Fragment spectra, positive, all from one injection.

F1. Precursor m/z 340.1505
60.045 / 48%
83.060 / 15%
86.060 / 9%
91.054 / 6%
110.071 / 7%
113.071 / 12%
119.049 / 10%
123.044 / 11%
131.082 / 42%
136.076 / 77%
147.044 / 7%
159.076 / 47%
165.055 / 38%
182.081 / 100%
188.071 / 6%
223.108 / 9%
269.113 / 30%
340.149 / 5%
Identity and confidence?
Main product ions: 182.081 C9H12NO3+, 165.055 C9H9O3+, 159.076 C6H11N2O3+, 136.076 C8H10NO+, 131.082 C5H11N2O2+, 60.045 C2H6NO+. C15H22N3O6+; most likely C15H21N3O6 as [M+H]+. No structure assigned. Estimated probability 0.94. Elutes at 1.5 min.

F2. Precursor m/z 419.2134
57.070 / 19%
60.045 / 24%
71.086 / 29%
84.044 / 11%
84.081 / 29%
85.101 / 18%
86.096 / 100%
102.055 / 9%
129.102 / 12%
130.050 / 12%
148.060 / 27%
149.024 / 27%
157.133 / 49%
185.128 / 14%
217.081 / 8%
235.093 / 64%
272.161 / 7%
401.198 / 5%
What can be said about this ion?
Peaks explained: 235.093 C8H15N2O6+, 157.133 C8H17N2O+, 149.024 C8H5O3+, 86.096 C5H12N+, 84.081 C5H10N+, 71.086 C5H11+. C17H31N4O8+; most likely C17H30N4O8 as [M+H]+. No structure assigned. Likely class: Polypeptides. Estimated probability 1.00. Elutes at 1.5 min.
Chance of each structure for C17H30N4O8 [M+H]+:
  CCC(C)C(NC(=O)C(C)N)C(=O)NC(CO)C(=O)NC(CCC(=O)O)C(=O)O (in silico): 12%
  not listed: 88%

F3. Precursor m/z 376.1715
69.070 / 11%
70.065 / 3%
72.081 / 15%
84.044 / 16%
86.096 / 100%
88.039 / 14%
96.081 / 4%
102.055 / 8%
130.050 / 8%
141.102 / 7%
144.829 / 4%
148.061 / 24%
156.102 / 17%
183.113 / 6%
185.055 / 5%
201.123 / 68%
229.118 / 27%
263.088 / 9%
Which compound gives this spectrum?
Main product ions: 229.118 C10H17N2O4+, 201.123 C9H17N2O3+, 156.102 C8H14NO2+, 148.061 C5H10NO4+, 86.096 C5H12N+, 84.044 C4H6NO+. C15H26N3O8+; most likely C15H25N3O8 as [M+H]+. No structure assigned. Estimated probability 0.98. Elutes at 1.5 min.
Chance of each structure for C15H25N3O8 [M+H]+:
  Asp-Ile-Glu, CCC(C)C(NC(=O)C(N)CC(=O)O)C(=O)NC(CCC(=O)O)C(=O)O: 7%
  Asp-Leu-Glu, CC(C)CC(NC(=O)C(N)CC(=O)O)C(=O)NC(CCC(=O)O)C(=O)O: 5%
  not listed: 88%

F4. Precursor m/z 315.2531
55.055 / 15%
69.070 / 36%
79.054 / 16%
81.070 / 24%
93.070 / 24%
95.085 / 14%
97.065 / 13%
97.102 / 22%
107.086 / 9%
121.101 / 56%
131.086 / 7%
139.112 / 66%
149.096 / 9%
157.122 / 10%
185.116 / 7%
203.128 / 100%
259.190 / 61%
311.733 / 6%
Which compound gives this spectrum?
Fragment formulas: 259.190 C14H27O4+, 203.128 C10H19O4+, 139.112 C9H15O+. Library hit: Dibutyl sebacate; C18H34O4; [M+H]+; CCCCOC(=O)CCCCCCCCC(=O)OCCCC. (Fatty Acyls). Elutes at 1.5 min.

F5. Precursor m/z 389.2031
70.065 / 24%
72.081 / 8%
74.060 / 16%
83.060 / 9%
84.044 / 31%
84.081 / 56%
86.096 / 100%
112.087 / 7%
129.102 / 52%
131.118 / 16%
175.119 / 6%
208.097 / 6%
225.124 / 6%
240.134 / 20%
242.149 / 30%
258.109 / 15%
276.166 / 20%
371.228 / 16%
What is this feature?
Fragments: 242.149 C11H20N3O3+, 129.102 C6H13N2O+, 86.096 C5H12N+, 84.081 C5H10N+, 84.044 C4H6NO+, 70.065 C4H8N+. C16H29N4O7+; most likely C16H28N4O7 as [M+H]+. No structure assigned. Estimated probability 0.95. Elutes at 1.4 min.
Chance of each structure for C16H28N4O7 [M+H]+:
  Ile-Gln-Glu, CCC(C)C(N)C(=O)NC(CCC(N)=O)C(=O)NC(CCC(=O)O)C(=O)O: 6%
  Leu-Gln-Glu, CC(C)CC(N)C(=O)NC(CCC(N)=O)C(=O)NC(CCC(=O)O)C(=O)O: 4%
  Ile-Glu-Gln, CCC(C)C(N)C(=O)NC(CCC(=O)O)C(=O)NC(CCC(N)=O)C(=O)O: 3%
  not listed: 87%

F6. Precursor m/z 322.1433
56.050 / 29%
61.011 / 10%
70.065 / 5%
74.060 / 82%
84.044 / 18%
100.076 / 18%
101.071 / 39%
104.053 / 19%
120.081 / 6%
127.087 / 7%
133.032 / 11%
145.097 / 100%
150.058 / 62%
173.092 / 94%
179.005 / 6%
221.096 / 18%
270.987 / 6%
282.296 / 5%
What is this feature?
Assigned ions: 173.092 C7H13N2O3+, 150.058 C5H12NO2S+, 145.097 C6H13N2O2+, 74.060 C3H8NO+. C12H24N3O5S+; most likely C12H23N3O5S as [M+H]+. No structure assigned. Likely class: Polypeptides. Estimated probability 1.00. Elutes at 1.4 min.
Chance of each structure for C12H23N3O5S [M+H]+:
  Thr-Ala-Met, CSCCC(NC(=O)C(C)NC(=O)C(N)C(C)O)C(=O)O: 49%
  not listed: 51%

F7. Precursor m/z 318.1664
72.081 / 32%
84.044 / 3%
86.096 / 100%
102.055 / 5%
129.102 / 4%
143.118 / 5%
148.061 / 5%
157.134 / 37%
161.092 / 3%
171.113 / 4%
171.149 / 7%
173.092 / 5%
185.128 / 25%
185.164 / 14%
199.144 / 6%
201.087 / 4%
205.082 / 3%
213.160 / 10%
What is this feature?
Fragments: 185.128 C9H17N2O2+, 157.134 C8H17N2O+, 86.096 C5H12N+, 72.081 C4H10N+. C13H24N3O6+; most likely C13H23N3O6 as [M+H]+. No structure assigned. Likely class: Polypeptides. Estimated probability 0.97. Elutes at 1.4 min.

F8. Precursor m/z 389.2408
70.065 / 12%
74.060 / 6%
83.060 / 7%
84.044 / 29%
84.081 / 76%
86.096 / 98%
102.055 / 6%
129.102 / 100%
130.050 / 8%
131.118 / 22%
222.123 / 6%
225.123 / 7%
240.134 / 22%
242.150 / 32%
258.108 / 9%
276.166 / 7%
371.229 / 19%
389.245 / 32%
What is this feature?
Main product ions: 242.150 C11H20N3O3+, 129.102 C6H13N2O+, 86.096 C5H12N+, 84.081 C5H10N+. C17H33N4O6+; most likely C17H32N4O6 as [M+H]+. No structure assigned. Estimated probability 0.99. Elutes at 1.5 min.

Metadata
Organism or sample type: Homo sapiens
MS platform: Q Exactive
Clinical group: cystic fibrosis
Treatment: after Trikafta
Data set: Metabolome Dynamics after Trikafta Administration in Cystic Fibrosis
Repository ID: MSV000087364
